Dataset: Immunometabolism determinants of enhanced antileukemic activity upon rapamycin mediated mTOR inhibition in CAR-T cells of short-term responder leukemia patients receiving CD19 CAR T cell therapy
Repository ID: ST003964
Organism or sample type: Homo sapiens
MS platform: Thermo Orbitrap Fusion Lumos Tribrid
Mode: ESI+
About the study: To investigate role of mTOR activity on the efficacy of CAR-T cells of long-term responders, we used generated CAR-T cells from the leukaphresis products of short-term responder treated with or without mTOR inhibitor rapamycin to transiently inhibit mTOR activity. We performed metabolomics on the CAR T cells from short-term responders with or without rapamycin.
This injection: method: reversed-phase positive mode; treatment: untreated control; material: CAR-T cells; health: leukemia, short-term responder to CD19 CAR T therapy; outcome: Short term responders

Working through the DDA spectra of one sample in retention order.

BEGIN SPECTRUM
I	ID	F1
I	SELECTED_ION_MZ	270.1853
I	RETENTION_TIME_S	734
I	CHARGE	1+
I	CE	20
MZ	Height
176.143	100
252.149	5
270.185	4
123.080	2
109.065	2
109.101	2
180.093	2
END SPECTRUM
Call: Ion C18H24NO+, likely [M+H]+ of C18H23NO; structure open.
Assigned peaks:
- 176.143 = C12H18N+ (loss of C6H6O)
- 270.185 = C18H24NO+ (precursor)

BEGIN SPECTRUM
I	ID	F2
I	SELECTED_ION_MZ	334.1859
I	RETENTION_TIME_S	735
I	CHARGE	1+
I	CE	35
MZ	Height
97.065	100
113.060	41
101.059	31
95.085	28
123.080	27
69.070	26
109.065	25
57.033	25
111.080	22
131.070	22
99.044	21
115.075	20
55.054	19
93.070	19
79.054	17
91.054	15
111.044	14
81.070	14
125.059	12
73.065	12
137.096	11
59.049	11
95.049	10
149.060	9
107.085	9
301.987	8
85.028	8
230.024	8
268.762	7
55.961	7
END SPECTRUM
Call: Composition C15H28NO7+; not identified further.
Assigned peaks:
- 55.054 = C4H7+
- 57.033 = C3H5O+
- 59.049 = C3H7O+
- 69.070 = C5H9+
- 73.065 = C4H9O+
- 79.054 = C6H7+
- 81.070 = C6H9+
- 85.028 = C4H5O2+
- 91.054 = C7H7+
- 93.070 = C7H9+
- 95.049 = C6H7O+
- 95.085 = C7H11+
- 97.065 = C6H9O+
- 99.044 = C5H7O2+
- 101.059 = C5H9O2+
- 107.085 = C8H11+
- 109.065 = C7H9O+
- 111.044 = C6H7O2+
- 111.080 = C7H11O+
- 113.060 = C6H9O2+
- 115.075 = C6H11O2+
- 123.080 = C8H11O+
- 125.059 = C7H9O2+
- 131.070 = C6H11O3+
- 137.096 = C9H13O+
- 149.060 = C9H9O2+

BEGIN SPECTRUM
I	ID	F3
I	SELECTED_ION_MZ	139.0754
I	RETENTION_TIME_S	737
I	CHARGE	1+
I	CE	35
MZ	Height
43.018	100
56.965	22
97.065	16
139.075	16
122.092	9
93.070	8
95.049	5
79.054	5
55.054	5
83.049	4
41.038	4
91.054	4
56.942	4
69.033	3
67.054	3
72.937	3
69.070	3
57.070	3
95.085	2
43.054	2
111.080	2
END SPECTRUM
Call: Ion C8H11O2+, likely [M+H]+ of C8H10O2; structure open.
Candidates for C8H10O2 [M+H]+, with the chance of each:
- 3-Acetyl-2,5-dimethylfuran, CC(=O)c1cc(C)oc1C, p=36%
- 2-Acetyl-3,5-dimethylfuran, CC(=O)c1oc(C)cc1C, p=4%
- 1-(4-methylfuran-2-yl)propan-2-one, CC(=O)Cc1cc(C)co1, p=3%
- not listed, p=57%
Assigned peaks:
- 43.018 = C2H3O+ (loss of C6H8O)
- 55.054 = C4H7+ (loss of C4H4O2)
- 79.054 = C6H7+ (loss of C2H4O2)
- 83.049 = C5H7O+ (loss of C3H4O)
- 93.070 = C7H9+ (loss of CH2O2)
- 95.049 = C6H7O+ (loss of C2H4O)
- 97.065 = C6H9O+ (loss of C2H2O)
- 139.075 = C8H11O2+ (precursor)

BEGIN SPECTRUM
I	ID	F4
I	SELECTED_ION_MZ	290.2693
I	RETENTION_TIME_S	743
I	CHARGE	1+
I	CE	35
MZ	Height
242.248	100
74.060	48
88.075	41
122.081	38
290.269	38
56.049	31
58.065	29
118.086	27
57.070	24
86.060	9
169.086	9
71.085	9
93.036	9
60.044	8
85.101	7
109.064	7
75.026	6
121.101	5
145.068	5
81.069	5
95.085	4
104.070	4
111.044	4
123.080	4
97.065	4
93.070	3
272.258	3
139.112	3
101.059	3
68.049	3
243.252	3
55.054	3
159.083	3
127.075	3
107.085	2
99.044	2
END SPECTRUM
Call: Composition C16H36NO3+; not identified further. Class: Organonitrogen compounds.
Assigned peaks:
- 56.049 = C3H6N+
- 57.070 = C4H9+
- 58.065 = C3H8N+
- 60.044 = C2H6NO+
- 71.085 = C5H11+
- 74.060 = C3H8NO+
- 81.069 = C6H9+
- 85.101 = C6H13+
- 86.060 = C4H8NO+
- 88.075 = C4H10NO+
- 95.085 = C7H11+
- 104.070 = C4H10NO2+
- 109.064 = C7H9O+
- 118.086 = C5H12NO2+
- 121.101 = C9H13+
- 122.081 = C4H12NO3+
- 242.248 = C15H32NO+ (loss of CH4O2)
- 290.269 = C16H36NO3+ (precursor)

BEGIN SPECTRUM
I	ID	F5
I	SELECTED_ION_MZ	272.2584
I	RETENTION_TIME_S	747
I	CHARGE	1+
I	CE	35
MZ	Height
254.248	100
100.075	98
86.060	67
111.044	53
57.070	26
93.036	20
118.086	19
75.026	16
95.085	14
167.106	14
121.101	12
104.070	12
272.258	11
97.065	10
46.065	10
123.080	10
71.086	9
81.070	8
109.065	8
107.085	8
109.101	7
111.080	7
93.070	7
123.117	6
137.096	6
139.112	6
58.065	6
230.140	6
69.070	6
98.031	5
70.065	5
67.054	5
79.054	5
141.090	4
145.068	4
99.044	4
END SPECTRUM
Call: Composition C16H34NO2+; not identified further.
Assigned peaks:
- 46.065 = C2H8N+
- 57.070 = C4H9+
- 58.065 = C3H8N+
- 67.054 = C5H7+
- 69.070 = C5H9+
- 70.065 = C4H8N+
- 71.086 = C5H11+
- 79.054 = C6H7+
- 81.070 = C6H9+
- 86.060 = C4H8NO+
- 93.070 = C7H9+
- 95.085 = C7H11+
- 97.065 = C6H9O+
- 99.044 = C5H7O2+
- 100.075 = C5H10NO+
- 104.070 = C4H10NO2+
- 107.085 = C8H11+
- 109.065 = C7H9O+
- 109.101 = C8H13+
- 111.080 = C7H11O+
- 118.086 = C5H12NO2+
- 121.101 = C9H13+
- 123.080 = C8H11O+
- 123.117 = C9H15+
- 137.096 = C9H13O+
- 139.112 = C9H15O+
- 141.090 = C8H13O2+
- 254.248 = C16H32NO+ (loss of H2O)
- 272.258 = C16H34NO2+ (precursor)
